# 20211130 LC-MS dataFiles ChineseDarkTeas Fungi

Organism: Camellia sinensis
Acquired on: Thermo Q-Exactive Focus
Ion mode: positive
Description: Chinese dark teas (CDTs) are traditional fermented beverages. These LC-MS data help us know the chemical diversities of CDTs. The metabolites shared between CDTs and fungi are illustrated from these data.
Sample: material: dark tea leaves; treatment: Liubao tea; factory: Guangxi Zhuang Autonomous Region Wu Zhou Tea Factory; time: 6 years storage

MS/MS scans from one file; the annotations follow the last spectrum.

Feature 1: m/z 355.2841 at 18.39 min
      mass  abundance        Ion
  263.2373        100 C18H31O+
  245.2264         63  C18H29+
  337.2739         63 C21H37O3+
   67.0545         54
   81.0700         52    C6H9+
   95.0855         48   C7H11+
  109.1016         33   C8H13+
   91.0543         22    C7H7+
   69.0701         22
   93.0700         22    C7H9+
  355.2846         20 C21H39O4+ precursor
   55.0546         14
   79.0543         14    C6H7+
  107.0856         14   C8H11+
  105.0698          8    C8H9+
  121.1011          8   C9H13+
   97.1012          6   C7H13+
  161.1323          6  C12H17+
  179.1800          6  C13H23+
  151.1485          6  C11H19+
   83.0857          6   C6H11+
  123.1168          6   C9H15+
  163.1490          5  C12H19+
  149.1320          5  C11H17+
  281.7839          5
  263.2109          5
  147.1171          4  C11H15+
  281.2483          4 C18H33O2+
Feature 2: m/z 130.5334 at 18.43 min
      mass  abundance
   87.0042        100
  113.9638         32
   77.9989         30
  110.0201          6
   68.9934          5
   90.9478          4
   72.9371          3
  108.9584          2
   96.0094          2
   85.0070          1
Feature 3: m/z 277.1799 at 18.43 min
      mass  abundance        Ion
  277.1802        100 C17H25O3+ precursor
  235.1688         20 C15H23O2+
   57.0702         18    C4H9+
   93.0702         16    C7H9+
   79.0543          9    C6H7+
   67.0547          7    C5H7+
  107.0859          6   C8H11+
  179.1072          6 C11H15O2+
  243.2771          6
   81.0334          5   C5H5O+
   91.0541          5    C7H7+
   81.0702          5    C6H9+
  145.0704          5
  149.1333          5  C11H17+
  154.8667          5
   95.0495          4   C6H7O+
  151.1114          4 C10H15O+
  143.1754          4
  154.0621          4 C8H10O3+•
Feature 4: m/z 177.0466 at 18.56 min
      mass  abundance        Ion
  177.0470        100 C11H10Cl+ precursor
  141.0700         55   C11H9+
  142.0780         39 C11H10+•
  128.0620          7  C10H8+•
  115.0545          4    C9H7+
  159.1175          3
  169.0358          3
  167.0557          2
  121.1019          2
  129.0696          1
  136.0223          1
  105.0699          1
  131.0861          1
   91.0544          1
  151.0247          1
  159.0807          1
   62.9870          1
  101.9332          1
  175.1251          1
   96.9448          1
Feature 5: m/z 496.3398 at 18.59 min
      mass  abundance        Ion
  496.3401        100 C24H51NO7P+ precursor
  104.1070         36 C5H14NO+
  184.0737         36 C5H15NO4P+
   86.0966         27  C5H12N+
  125.0000         18 C2H6O4P+
  478.3309         10 C24H49NO6P+
   60.0812          9  C3H10N+
   71.0731          4
  157.8714          3
  181.1627          2
  373.1919          2
   98.9838          2   H4O4P+
  102.1326          2
   62.0244          2  CH4NO2+
  120.1280          2
Feature 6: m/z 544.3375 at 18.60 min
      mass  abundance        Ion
  544.3381        100 C26H52NNaO7P+ precursor
  104.1072         43 C5H14NO+
  485.2645         32 C23H43NaO7P+
   86.0964         12  C5H12N+
   71.0730          3
   60.0811          3  C3H10N+
   55.0545          2    C4H7+
  419.0281          2
Feature 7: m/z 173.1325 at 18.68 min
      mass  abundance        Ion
  173.1326        100 C13H17+ precursor
  131.0856         80  C10H11+
  145.1012         61  C11H13+
   91.0543         25    C7H7+
  143.0855         25  C11H11+
  158.1091         21 C12H14+•
  129.0696         19   C10H9+
  105.0701         14    C8H9+
  119.0857          9   C9H11+
  144.0932          9 C11H12+•
  116.0621          8
  117.0702          6    C9H9+
  144.0318          5
   58.9233          4
   58.9076          4
   50.9595          4
   54.9180          3
Feature 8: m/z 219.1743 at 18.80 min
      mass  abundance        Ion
  187.1483        100  C14H19+
  159.1170         80  C12H15+
  131.0857         73  C10H11+
  143.0856         36
  158.1096         12 C12H14+•
  129.0699         12
   91.0544         11    C7H7+
  219.1737         10 C15H23O+ precursor
  144.0933          9
  130.0779          8
  105.0699          8    C8H9+
  157.1014          7  C12H13+
  145.1013          6  C11H13+
  119.0859          5   C9H11+
  128.0623          4
  117.0698          4    C9H9+
  142.0780          4
  115.0545          3
  133.1016          3
  116.0622          3
  189.1635          1
  172.1247          1
  123.0240          1

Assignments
1 (355.2841): Tentative: MG 18:2 (C21H38O4, [M+H]+). Double-bond position and branching are not determined.
2 (130.5334): Unassigned.
3 (277.1799): Ion formula C17H25O3+; adduct and structure open.
Candidates for C17H24O3 [M+H]+, with the chance of each: (3-formyl-7,11-dimethyldodeca-1,3,6,10-tetraenyl) acetate, CC(=O)OC=CC(C=O)=CCC=C(C)CCC=C(C)C (0.07); shogaol, CCCCCC=CC(=O)CCc1ccc(O)c(OC)c1 (0.05); CCC(C)C=C(C)C=Cc1oc(OC)c(C)c(=O)c1C (in silico) (0.04); other (0.84)
4 (177.0466): Ion formula C11H10Cl+; adduct and structure open.
Candidates for C11H9Cl [M+H]+, with the chance of each: 2-(chloromethylidene)-1H-naphthalene, ClC=C1C=Cc2ccccc2C1 (0.16); 1-chloro-3-methylazulene, Cc1cc(Cl)c2cccccc1-2 (0.07); other (0.77)
5 (496.3398): lysophosphatidylcholine; LPC 16:0; C24H50NO7P; [M+H]+.
6 (544.3375): C26H52NNaO7P+; most likely C26H52NO7P as [M+Na]+. No structure assigned. Confidence 0.97.
7 (173.1325): Ion formula C13H17+; adduct and structure open. Confidence 1.00.
8 (219.1743): Ion formula C15H23O+; adduct and structure open. Confidence 1.00.
